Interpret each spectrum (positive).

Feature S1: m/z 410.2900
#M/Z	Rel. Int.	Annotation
79.053	0.07	C6H7+
85.028	0.50	C4H5O2+
93.070	0.07	C7H9+
94.073	0.06
95.085	0.14	C7H11+
107.085	0.19	C8H11+
119.087	0.09
121.102	0.07	C9H13+
125.058	0.05
144.102	0.15	C7H14NO2+
147.118	0.09
161.132	0.05	C12H17+
189.161	0.08
209.117	0.05	C12H17O3+
335.242	0.09
348.198	0.05
354.245	0.09
410.289	1.00	C23H40NO5+ (precursor)
-> acylcarnitine; CAR 16:3;O; C23H39NO5; [M+H]+. tR 5.5 min.

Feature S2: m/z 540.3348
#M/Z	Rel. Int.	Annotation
126.021	0.21	C2H8NO3S+
145.101	0.24	C11H13+
159.114	0.19
161.131	0.11
171.119	0.09	C10H19S+
173.134	0.17
199.149	0.18
213.163	0.15	C16H21+
227.181	0.21
250.109	0.19
253.195	0.29	C19H25+
254.197	0.10
379.299	0.42	C27H39O+
380.298	0.11
504.313	1.00	C29H46NO4S+ (loss of 2 H2O)
505.317	0.40
506.312	0.13
538.248	0.16
-> Ion formula C29H50NO6S+; adduct and structure open. Another ion of the same compound would help confirm this. tR 5.5 min.

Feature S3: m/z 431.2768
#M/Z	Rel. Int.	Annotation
85.028	0.07	C4H5O2+
107.085	0.02	C8H11+
145.101	0.03	C11H13+
147.116	0.02	C11H15+
159.118	0.02
185.131	0.02	C14H17+
245.155	0.02
255.211	0.02	C19H27+
353.269	0.03	C21H37O4+ (loss of C3H3NaO)
355.261	0.12	C22H36NaO2+ (loss of C2H4O3)
356.265	0.06
357.267	0.02
393.208	0.02
411.220	0.05
412.223	0.02
413.303	0.03
429.232	0.06
431.277	1.00	C24H40NaO5+ (precursor)
-> Ion formula C24H40NaO5+; adduct and structure open. tR 5.6 min.

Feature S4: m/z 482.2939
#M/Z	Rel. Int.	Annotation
109.101	0.06	C8H13+
119.085	0.06	C9H11+
126.021	1.00	C2H8NO3S+
127.024	0.06
135.116	0.08
145.100	0.07
147.117	0.07	C11H15+
161.131	0.11
189.169	0.07
201.164	0.08	C15H21+
215.178	0.09
229.162	0.06	C13H25OS+
229.197	0.19	C14H29S+
283.206	0.06	C20H27O+
339.271	0.21	C21H39OS+
357.278	0.09	C24H37O2+
480.348	0.06
482.293	0.06	C26H44NO5S+ (precursor)
-> Level 4: C26H43NO5S | [M+H]+. tR 5.9 min.

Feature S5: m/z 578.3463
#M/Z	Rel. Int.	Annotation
120.081	0.02	C8H10N+
159.117	0.01	C12H15+
166.088	0.02
188.069	0.04	C11H10NO2+
241.194	0.01	C18H25+
319.241	0.01	C24H31+
337.246	0.01
395.262	0.01
413.266	0.14
414.272	0.04
431.282	0.01
447.240	0.01
502.332	0.02	C33H44NO3+ (loss of H5NaO3)
503.338	0.01
560.339	0.05
561.341	0.03	C33H48NNaO5+•
576.301	0.02
578.345	1.00	C33H49NNaO6+ (precursor)
-> Phe-CA, CC(CCC(=O)NC(Cc1ccccc1)C(=O)O)C1CCC2C3C(O)CC4CC(O)CCC4(C)C3CC(O)C12C or a close isomer (C33H49NO6, [M+Na]+). Class: Steroids and steroid derivatives. tR 5.9 min.
Structure candidates for C33H49NO6 [M+Na]+, most likely first: 48% Phe-CA, CC(CCC(=O)NC(Cc1ccccc1)C(=O)O)C1CCC2C3C(O)CC4CC(O)CCC4(C)C3CC(O)C12C | 52% something else

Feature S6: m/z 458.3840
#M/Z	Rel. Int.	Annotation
85.028	0.44	C4H5O2+
95.085	0.06	C7H11+
109.065	0.07	C7H9O+
111.118	0.06
131.087	0.07
144.101	0.10	C7H14NO2+
165.090	0.08	C10H13O2+
229.193	0.06
279.262	0.06
381.300	0.13	C23H41O4+ (loss of C3H11NO)
382.300	0.12
423.327	0.06
458.384	1.00	C26H52NO5+ (precursor)
-> acylcarnitine; CAR 19:0;O; C26H51NO5; [M+H]+. tR 6.1 min.

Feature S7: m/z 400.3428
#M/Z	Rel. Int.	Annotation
81.067	0.06
83.084	0.05
85.028	1.00	C4H5O2+
86.028	0.06
105.075	0.06
107.087	0.05
109.100	0.08	C8H13+
126.021	0.09
144.103	0.10
147.114	0.08
159.141	0.05
189.163	0.07	C14H21+
273.223	0.05
341.268	0.16	C20H37O4+ (loss of C3H9N)
379.311	0.11
380.321	0.14
381.323	0.06
400.342	0.55	C23H46NO4+ (precursor)
-> acylcarnitine; CAR 16:0; C23H45NO4; [M+H]+. tR 6.8 min.

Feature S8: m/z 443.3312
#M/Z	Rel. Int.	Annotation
72.082	0.10
116.053	0.18	C5H10NS+
121.099	0.06
158.062	0.15
159.065	0.06
169.084	0.06
172.097	0.09	C8H14NO3+
240.269	0.47	C16H34N+
255.214	0.08	C16H31S+
281.232	0.07
294.315	0.09	C20H40N+
298.257	1.00	C18H36NS+
299.261	0.28
300.252	0.07	C17H34NO3+
340.326	0.07
397.331	0.06
427.307	0.06
443.329	0.33	C24H47N2O3S+ (precursor)
-> Likely formula C24H46N2O3S ([M+H]+, ion C24H47N2O3S+). Class: Carboxylic acids and derivatives. tR 8.9 min.
Structure candidates for C24H46N2O3S [M+H]+, most likely first: 17% CCCCCCCCCCCCCCCC1NC(C(=O)NC(C(=O)O)C(C)C)CS1 (in silico) | 6% CCCCCCCCC=CCCCCCCNC(CS)C(=O)NC(C(=O)O)C(C)C (in silico) | 77% something else

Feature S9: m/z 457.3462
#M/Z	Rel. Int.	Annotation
86.097	0.19	C5H12N+
116.053	0.10	C5H10NS+
132.101	0.05	C6H14NO2+
140.108	0.11
172.080	0.22
173.080	0.06
238.254	0.08
240.269	0.31	C16H34N+
241.275	0.07
252.267	0.05	C17H34N+
264.274	0.04
281.230	0.07	C18H33S+
298.257	1.00	C18H36NS+
299.261	0.20
308.334	0.07
354.336	0.14	C22H44NO2+
411.339	0.06	C24H47N2OS+ (loss of CH2O2)
457.344	0.36
-> Likely formula C25H48N2O3S ([M+H]+, ion C25H49N2O3S+). Class: Carboxylic acids and derivatives. tR 9.1 min.

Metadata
Organism: Acinonyx jubatus
Instrument: maXis
Study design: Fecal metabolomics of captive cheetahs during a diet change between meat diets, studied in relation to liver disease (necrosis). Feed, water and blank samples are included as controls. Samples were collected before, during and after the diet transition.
This injection: material: feces; treatment: diet change to new meat diet; health: healthy; method: C18 positive ESI maXis; time: Pre-transition
Data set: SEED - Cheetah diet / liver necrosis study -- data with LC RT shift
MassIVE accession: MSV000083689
